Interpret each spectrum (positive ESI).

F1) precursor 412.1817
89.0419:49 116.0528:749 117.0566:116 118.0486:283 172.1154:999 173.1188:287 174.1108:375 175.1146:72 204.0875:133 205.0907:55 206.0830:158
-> Unknown. Retention time: 488 s.

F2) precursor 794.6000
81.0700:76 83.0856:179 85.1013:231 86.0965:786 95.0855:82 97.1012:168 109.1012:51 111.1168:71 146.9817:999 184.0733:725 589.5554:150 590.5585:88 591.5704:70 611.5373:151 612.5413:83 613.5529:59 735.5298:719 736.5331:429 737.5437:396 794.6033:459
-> Ion C44H86NNaO7P+, likely [M+Na]+ of C44H86NO7P; structure open. Confidence 0.90. Retention time: 474 s.
Fragment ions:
- 81.0700 C6H9+
- 83.0856 C6H11+
- 85.1013 C6H13+
- 86.0965 C5H12N+
- 95.0855 C7H11+
- 97.1012 C7H13+
- 109.1012 C8H13+
- 111.1168 C8H15+
- 146.9817 C2H5NaO4P+
- 735.5298 C41H77NaO7P+ loss of C3H9N
- 737.5437 C41H79NaO7P+ loss of C3H7N
- 794.6033 precursor

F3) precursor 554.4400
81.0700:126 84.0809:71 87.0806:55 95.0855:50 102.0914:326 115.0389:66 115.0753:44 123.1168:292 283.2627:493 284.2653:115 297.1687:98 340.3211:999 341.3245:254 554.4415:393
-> Composition C32H60NO6+; not identified further. Confidence 0.96. Retention time: 474 s.
Fragment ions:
- 81.0700 C6H9+
- 84.0809 C5H10N+
- 87.0806 C5H11O+
- 95.0855 C7H11+
- 102.0914 C5H12NO+
- 115.0389 C5H7O3+
- 115.0753 C6H11O2+
- 123.1168 C9H15+
- 283.2627 C18H35O2+
- 297.1687 C16H25O5+
- 340.3211 C21H42NO2+
- 554.4415 precursor

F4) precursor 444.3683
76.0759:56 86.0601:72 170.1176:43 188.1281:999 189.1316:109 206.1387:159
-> Ion C25H50NO5+, likely [M+H]+ of C25H49NO5; structure open. Confidence 0.98. Retention time: 462 s.
Structure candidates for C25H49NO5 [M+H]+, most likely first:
- 21% CCCCCCCCCCCCCCCC(=O)OCCCNC(=O)C(O)C(C)(C)CO (in silico)
- 6% CCCCCCCCCCCCCCCC(=O)OCC(C)(C)C(O)C(=O)NCCCO
- 73% something else
Fragment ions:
- 76.0759 C3H10NO+
- 86.0601 C4H8NO+
- 170.1176 C9H16NO2+
- 188.1281 C9H18NO3+
- 206.1387 C9H20NO4+

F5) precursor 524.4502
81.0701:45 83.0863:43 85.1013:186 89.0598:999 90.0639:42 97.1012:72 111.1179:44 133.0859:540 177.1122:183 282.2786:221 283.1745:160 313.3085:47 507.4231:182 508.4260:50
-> Composition C28H62NO7+; not identified further. Confidence 1.00. Retention time: 482 s.
Fragment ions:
- 81.0701 C6H9+
- 83.0863 C6H11+
- 85.1013 C6H13+
- 97.1012 C7H13+
- 111.1179 C8H15+
- 282.2786 C18H36NO+
- 283.1745 C12H27O7+
- 507.4231 C28H59O7+ loss of NH3

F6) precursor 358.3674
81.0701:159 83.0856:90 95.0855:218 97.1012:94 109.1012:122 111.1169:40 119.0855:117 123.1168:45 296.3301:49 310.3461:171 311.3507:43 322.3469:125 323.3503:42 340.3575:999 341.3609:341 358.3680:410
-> Ion C22H48NO2+, likely [M+H]+ of C22H47NO2; structure open. Confidence 0.98. Retention time: 463 s.
Fragment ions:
- 81.0701 C6H9+
- 83.0856 C6H11+
- 95.0855 C7H11+
- 97.1012 C7H13+
- 109.1012 C8H13+
- 111.1169 C8H15+
- 123.1168 C9H15+
- 296.3301 C20H42N+ loss of C2H6O2
- 310.3461 C21H44N+ loss of CH4O2
- 322.3469 C22H44N+ loss of 2 H2O
- 340.3575 C22H46NO+ loss of H2O
- 358.3680 precursor

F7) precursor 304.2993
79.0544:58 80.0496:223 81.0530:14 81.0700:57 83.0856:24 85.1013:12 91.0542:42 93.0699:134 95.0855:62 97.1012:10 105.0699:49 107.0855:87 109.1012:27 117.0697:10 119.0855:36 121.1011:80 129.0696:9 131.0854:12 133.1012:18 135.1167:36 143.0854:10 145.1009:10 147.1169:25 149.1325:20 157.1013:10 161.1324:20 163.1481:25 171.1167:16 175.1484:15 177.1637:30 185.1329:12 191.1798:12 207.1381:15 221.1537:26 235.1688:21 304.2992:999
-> Composition C21H38N+; not identified further. Confidence 0.97. Retention time: 478 s.
Fragment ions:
- 79.0544 C6H7+
- 80.0496 C5H6N+
- 81.0700 C6H9+
- 83.0856 C6H11+
- 85.1013 C6H13+
- 91.0542 C7H7+
- 93.0699 C7H9+
- 95.0855 C7H11+
- 97.1012 C7H13+
- 105.0699 C8H9+
- 107.0855 C8H11+
- 109.1012 C8H13+
- 117.0697 C9H9+
- 119.0855 C9H11+
- 121.1011 C9H13+
- 131.0854 C10H11+
- 133.1012 C10H13+
- 135.1167 C10H15+
- 145.1009 C11H13+
- 147.1169 C11H15+
- 149.1325 C11H17+
- 161.1324 C12H17+
- 163.1481 C12H19+
- 175.1484 C13H19+
- 177.1637 C13H21+
- 191.1798 C14H23+
- 304.2992 precursor

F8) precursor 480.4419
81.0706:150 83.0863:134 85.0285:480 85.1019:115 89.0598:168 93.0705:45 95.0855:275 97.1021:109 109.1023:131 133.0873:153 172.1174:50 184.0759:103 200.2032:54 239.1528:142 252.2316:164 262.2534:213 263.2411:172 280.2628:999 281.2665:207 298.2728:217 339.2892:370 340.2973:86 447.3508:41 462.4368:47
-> Composition C30H58NO3+; not identified further. Confidence 0.97. Retention time: 479 s.
Fragment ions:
- 81.0706 C6H9+
- 83.0863 C6H11+
- 85.0285 C4H5O2+
- 85.1019 C6H13+
- 93.0705 C7H9+
- 95.0855 C7H11+
- 97.1021 C7H13+
- 252.2316 C16H30NO+
- 262.2534 C18H32N+
- 280.2628 C18H34NO+
- 298.2728 C18H36NO2+
- 339.2892 C21H39O3+

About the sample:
The study covers: Homo sapiens, Propionibacterium acnes
Mass spectrometer: Q Exactive
Preparation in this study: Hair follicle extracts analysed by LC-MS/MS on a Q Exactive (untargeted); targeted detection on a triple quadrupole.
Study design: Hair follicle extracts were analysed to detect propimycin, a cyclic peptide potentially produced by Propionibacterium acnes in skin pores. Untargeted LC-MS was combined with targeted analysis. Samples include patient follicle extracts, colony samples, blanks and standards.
Project: hair follicles propimycin detection
